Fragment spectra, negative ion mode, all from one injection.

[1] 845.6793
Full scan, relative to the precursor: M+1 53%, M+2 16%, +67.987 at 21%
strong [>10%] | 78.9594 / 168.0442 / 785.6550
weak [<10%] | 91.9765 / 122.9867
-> Level 3: SM 41:1;O2 | C46H93N2O6P | [M+HCOO]-. Retention 970 s. CE 27.5.
Annotated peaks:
m/z 78.9594 O3P-
m/z 168.0442 C4H11NO4P-
m/z 785.6550 C45H90N2O6P- (C2H4O2 lost)

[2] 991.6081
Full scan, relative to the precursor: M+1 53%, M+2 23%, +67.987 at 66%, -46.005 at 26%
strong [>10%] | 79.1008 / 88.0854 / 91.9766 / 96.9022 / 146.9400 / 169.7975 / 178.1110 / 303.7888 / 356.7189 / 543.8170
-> No confident match or formula. Retention 964 s. CE 27.5.

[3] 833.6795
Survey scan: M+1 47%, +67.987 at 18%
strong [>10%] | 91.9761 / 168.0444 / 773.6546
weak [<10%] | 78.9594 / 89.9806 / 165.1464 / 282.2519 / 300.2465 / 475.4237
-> SM 40:0;O2, C45H93N2O6P, [M+HCOO]-; sphingomyelin by its class-specific fragments. Sum composition; the individual chains are not resolved. Retention 950 s. CE 27.5.
Annotated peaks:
m/z 78.9594 O3P-
m/z 168.0444 C4H11NO4P-
m/z 773.6546 C44H90N2O6P- (C2H4O2 lost)

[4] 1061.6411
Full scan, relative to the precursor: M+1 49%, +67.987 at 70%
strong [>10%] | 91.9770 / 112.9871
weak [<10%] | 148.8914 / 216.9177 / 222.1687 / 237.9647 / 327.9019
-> No confident match or formula. Retention 932 s. CE 27.5.

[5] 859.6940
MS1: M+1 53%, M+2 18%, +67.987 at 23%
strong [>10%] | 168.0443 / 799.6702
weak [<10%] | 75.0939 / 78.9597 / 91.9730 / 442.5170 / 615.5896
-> [M+HCOO]- of SM 42:1;O2, C47H95N2O6P (rule-based lipid annotation). Retention 994 s. CE 27.5.
Annotated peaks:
m/z 78.9597 O3P-
m/z 168.0443 C4H11NO4P-
m/z 799.6702 C46H92N2O6P- (C2H4O2 lost)

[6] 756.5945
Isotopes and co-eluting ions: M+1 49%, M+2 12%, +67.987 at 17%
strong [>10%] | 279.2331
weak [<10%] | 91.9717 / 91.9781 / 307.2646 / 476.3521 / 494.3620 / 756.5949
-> Ion C43H83NO7P-, likely [M-H]- of C43H84NO7P; structure open. Class: Glycerophospholipids. Retention 927 s. CE 27.5.
Annotated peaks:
m/z 279.2331 C18H31O2-
m/z 476.3521 C25H51NO5P-
m/z 494.3620 C25H53NO6P-
m/z 756.5949 C43H83NO7P- (precursor)

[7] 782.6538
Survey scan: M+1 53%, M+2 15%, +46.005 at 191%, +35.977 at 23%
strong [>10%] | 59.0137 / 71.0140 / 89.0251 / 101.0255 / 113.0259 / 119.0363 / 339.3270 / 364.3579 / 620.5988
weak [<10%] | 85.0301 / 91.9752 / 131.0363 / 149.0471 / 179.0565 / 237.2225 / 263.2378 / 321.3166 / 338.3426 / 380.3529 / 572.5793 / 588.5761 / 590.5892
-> Lipid HexCer 40:1;O2 (C46H89NO8, [M-H]-); chains and positions are not fixed. Retention 929 s. CE 27.5.
Annotated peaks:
m/z 59.0137 C2H3O2-
m/z 71.0140 C3H3O2-
m/z 85.0301 C4H5O2-
m/z 89.0251 C3H5O3-
m/z 101.0255 C4H5O3-
m/z 113.0259 C5H5O3-
m/z 119.0363 C4H7O4-
m/z 131.0363 C5H7O4-
m/z 149.0471 C5H9O5-
m/z 179.0565 C6H11O6-
m/z 237.2225 C16H29O-
m/z 263.2378 C18H31O-
m/z 321.3166 C22H41O-
m/z 338.3426 C22H44NO-
m/z 339.3270 C22H43O2-
m/z 364.3579 C24H46NO-
m/z 380.3529 C24H46NO2-
m/z 572.5793 C39H74NO-
m/z 588.5761 C39H74NO2- (C7H14O6 lost)
m/z 590.5892 C39H76NO2- (C7H12O6 lost)
m/z 620.5988 C40H78NO3- (C6H10O5 lost)

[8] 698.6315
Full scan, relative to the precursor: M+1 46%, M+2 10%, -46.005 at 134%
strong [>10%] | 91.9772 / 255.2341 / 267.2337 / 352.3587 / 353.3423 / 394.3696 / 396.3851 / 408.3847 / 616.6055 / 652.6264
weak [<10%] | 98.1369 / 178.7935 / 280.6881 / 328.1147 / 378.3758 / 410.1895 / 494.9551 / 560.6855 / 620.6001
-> Composition C42H84NO6-; not identified further. Class: Sphingolipids. Retention 1004 s. CE 27.5.
Annotated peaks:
m/z 255.2341 C16H31O2-
m/z 267.2337 C17H31O2-
m/z 352.3587 C23H46NO-
m/z 353.3423 C23H45O2-
m/z 378.3758 C25H48NO-
m/z 394.3696 C25H48NO2-
m/z 396.3851 C25H50NO2-
m/z 408.3847 C26H50NO2-
m/z 616.6055 C41H78NO2- (CH6O4 lost)
m/z 620.6001 C40H78NO3- (C2H6O3 lost)
m/z 652.6264 C41H82NO4- (CH2O2 lost)

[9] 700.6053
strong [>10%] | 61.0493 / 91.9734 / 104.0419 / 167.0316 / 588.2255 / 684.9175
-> Not annotated. Retention 952 s. CE 27.5.

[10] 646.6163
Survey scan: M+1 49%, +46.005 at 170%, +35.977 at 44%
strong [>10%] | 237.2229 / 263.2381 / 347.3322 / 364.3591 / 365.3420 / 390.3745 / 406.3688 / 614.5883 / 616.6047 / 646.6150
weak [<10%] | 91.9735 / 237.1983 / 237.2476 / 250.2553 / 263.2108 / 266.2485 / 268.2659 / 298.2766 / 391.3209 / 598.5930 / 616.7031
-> Composition C42H80NO3-; not identified further. Class: Sphingolipids. Retention 994 s. CE 27.5.
Annotated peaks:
m/z 237.2229 C16H29O-
m/z 263.2381 C18H31O-
m/z 266.2485 C17H32NO-
m/z 347.3322 C24H43O-
m/z 364.3591 C24H46NO-
m/z 365.3420 C24H45O2-
m/z 390.3745 C26H48NO-
m/z 406.3688 C26H48NO2-
m/z 598.5930 C41H76NO- (CH4O2 lost)
m/z 614.5883 C41H76NO2- (CH4O lost)
m/z 616.6047 C41H78NO2- (CH2O lost)
m/z 646.6150 C42H80NO3- (precursor)

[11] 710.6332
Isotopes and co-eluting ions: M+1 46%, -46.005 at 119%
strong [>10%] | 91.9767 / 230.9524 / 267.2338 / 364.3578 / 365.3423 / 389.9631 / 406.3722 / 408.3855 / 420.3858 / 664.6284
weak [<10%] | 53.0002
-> Composition C43H84NO6-; not identified further. Class: Sphingolipids. Another ion of the same compound would help confirm this. Retention 949 s. CE 27.5.
Annotated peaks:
m/z 267.2338 C17H31O2-
m/z 364.3578 C24H46NO-
m/z 365.3423 C24H45O2-
m/z 406.3722 C26H48NO2-
m/z 408.3855 C26H50NO2-
m/z 420.3858 C27H50NO2-
m/z 664.6284 C42H82NO4- (CH2O2 lost)

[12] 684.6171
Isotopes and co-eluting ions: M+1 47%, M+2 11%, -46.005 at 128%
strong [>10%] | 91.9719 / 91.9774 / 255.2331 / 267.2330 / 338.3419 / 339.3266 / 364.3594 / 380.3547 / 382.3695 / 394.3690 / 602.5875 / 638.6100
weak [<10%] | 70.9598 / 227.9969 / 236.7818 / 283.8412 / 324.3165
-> Composition C41H82NO6-; not identified further. Class: Sphingolipids. Retention 959 s. CE 27.5.
Annotated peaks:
m/z 255.2331 C16H31O2-
m/z 267.2330 C17H31O2-
m/z 338.3419 C22H44NO-
m/z 339.3266 C22H43O2-
m/z 364.3594 C24H46NO-
m/z 380.3547 C24H46NO2-
m/z 382.3695 C24H48NO2-
m/z 394.3690 C25H48NO2-
m/z 602.5875 C40H76NO2- (CH6O4 lost)
m/z 638.6100 C40H80NO4- (CH2O2 lost)

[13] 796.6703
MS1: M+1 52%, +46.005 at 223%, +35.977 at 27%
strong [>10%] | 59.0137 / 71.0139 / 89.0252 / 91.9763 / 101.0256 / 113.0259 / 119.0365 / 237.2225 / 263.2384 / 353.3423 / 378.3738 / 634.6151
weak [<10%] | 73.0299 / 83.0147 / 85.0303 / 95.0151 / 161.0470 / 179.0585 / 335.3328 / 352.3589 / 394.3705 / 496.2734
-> Ion C47H90NO8-, likely [M-H]- of C47H91NO8; structure open. Retention 977 s. CE 27.5.
Annotated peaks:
m/z 59.0137 C2H3O2-
m/z 71.0139 C3H3O2-
m/z 73.0299 C3H5O2-
m/z 83.0147 C4H3O2-
m/z 85.0303 C4H5O2-
m/z 89.0252 C3H5O3-
m/z 101.0256 C4H5O3-
m/z 113.0259 C5H5O3-
m/z 119.0365 C4H7O4-
m/z 161.0470 C6H9O5-
m/z 237.2225 C16H29O-
m/z 263.2384 C18H31O-
m/z 335.3328 C23H43O-
m/z 352.3589 C23H46NO-
m/z 353.3423 C23H45O2-
m/z 378.3738 C25H48NO-
m/z 394.3705 C25H48NO2-
m/z 634.6151 C41H80NO3- (C6H10O5 lost)

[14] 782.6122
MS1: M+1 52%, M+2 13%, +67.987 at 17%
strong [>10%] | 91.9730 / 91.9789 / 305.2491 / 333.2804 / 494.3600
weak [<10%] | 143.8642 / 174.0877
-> Ion C45H85NO7P-, likely [M-H]- of C45H86NO7P; structure open. Class: Glycerophospholipids. Retention 950 s. CE 27.5.
Annotated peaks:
m/z 305.2491 C20H33O2-
m/z 333.2804 C22H37O2-
m/z 494.3600 C25H53NO6P-

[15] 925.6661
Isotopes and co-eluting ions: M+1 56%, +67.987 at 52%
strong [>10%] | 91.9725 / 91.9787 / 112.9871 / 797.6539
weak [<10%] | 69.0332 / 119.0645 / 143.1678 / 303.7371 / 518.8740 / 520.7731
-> Composition C49H95N2NaO10P-; not identified further. Another ion of the same compound would help confirm this. Retention 941 s. CE 27.5.
Annotated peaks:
m/z 112.9871 C2H2NaO4-

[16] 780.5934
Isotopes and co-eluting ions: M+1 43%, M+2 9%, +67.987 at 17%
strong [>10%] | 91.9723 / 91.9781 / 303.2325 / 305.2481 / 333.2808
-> Ion C45H83NO7P-, likely [M-H]- of C45H84NO7P; structure open. Class: Glycerophospholipids. Retention 932 s. CE 27.5.
Annotated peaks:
m/z 303.2325 C20H31O2-
m/z 305.2481 C20H33O2-
m/z 333.2808 C22H37O2-

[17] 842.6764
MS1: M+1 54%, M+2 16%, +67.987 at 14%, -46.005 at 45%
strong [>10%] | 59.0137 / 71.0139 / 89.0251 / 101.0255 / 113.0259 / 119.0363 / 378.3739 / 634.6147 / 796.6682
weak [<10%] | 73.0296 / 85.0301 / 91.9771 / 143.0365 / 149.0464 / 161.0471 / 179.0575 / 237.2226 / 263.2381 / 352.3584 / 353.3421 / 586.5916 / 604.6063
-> Composition C48H92NO10-; not identified further. Retention 976 s. CE 27.5.
Annotated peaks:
m/z 59.0137 C2H3O2-
m/z 71.0139 C3H3O2-
m/z 85.0301 C4H5O2-
m/z 89.0251 C3H5O3-
m/z 101.0255 C4H5O3-
m/z 113.0259 C5H5O3-
m/z 119.0363 C4H7O4-
m/z 143.0365 C6H7O4-
m/z 179.0575 C6H11O6-
m/z 237.2226 C16H29O-
m/z 263.2381 C18H31O-
m/z 352.3584 C23H46NO-
m/z 353.3421 C23H45O2-
m/z 378.3739 C25H48NO-
m/z 604.6063 C40H78NO2-
m/z 634.6147 C41H80NO3-
m/z 796.6682 C47H90NO8- (CH2O2 lost)

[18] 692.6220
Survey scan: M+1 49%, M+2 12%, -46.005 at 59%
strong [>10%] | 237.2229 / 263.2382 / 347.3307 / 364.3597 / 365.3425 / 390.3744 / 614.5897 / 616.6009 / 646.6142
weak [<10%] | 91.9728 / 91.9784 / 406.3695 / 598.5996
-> Composition C43H82NO5-; not identified further. Class: Sphingolipids. Retention 994 s. CE 27.5.
Annotated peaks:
m/z 237.2229 C16H29O-
m/z 263.2382 C18H31O-
m/z 364.3597 C24H46NO-
m/z 365.3425 C24H45O2-
m/z 390.3744 C26H48NO-
m/z 406.3695 C26H48NO2-
m/z 598.5996 C41H76NO- (C2H6O4 lost)
m/z 614.5897 C41H76NO2- (C2H6O3 lost)
m/z 646.6142 C42H80NO3- (CH2O2 lost)

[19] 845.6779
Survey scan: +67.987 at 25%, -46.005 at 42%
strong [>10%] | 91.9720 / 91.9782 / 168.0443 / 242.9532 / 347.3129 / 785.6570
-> SM 41:1;O2, C46H93N2O6P, [M+HCOO]-; sphingomyelin by its class-specific fragments. Only the total of carbons and double bonds is known. Retention 998 s. CE 27.5.
Annotated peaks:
m/z 168.0443 C4H11NO4P-
m/z 785.6570 C45H90N2O6P- (C2H4O2 lost)

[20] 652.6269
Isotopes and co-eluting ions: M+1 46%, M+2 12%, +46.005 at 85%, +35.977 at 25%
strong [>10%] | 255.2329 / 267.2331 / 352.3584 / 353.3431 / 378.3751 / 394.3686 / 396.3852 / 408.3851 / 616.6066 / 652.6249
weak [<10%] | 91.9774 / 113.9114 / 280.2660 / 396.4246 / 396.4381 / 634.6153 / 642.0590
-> Composition C41H82NO4-; not identified further. Class: Sphingolipids. Retention 1001 s. CE 27.5.
Annotated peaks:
m/z 255.2329 C16H31O2-
m/z 267.2331 C17H31O2-
m/z 280.2660 C18H34NO-
m/z 352.3584 C23H46NO-
m/z 353.3431 C23H45O2-
m/z 378.3751 C25H48NO-
m/z 394.3686 C25H48NO2-
m/z 396.3852 C25H50NO2-
m/z 408.3851 C26H50NO2-
m/z 616.6066 C41H78NO2- (2 H2O lost)
m/z 634.6153 C41H80NO3- (H2O lost)
m/z 652.6249 C41H82NO4- (precursor)

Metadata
Acquired on: Thermo Q Exactive Orbitrap
Study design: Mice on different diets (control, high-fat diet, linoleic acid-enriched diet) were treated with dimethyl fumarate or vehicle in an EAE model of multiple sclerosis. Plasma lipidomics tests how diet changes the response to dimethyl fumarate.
Run type: pooled QC
Sample: material: Blood (plasma); chromatography: Reversed phase; Thermo Acclaim C30 (150 x 2.1mm,3um)
Data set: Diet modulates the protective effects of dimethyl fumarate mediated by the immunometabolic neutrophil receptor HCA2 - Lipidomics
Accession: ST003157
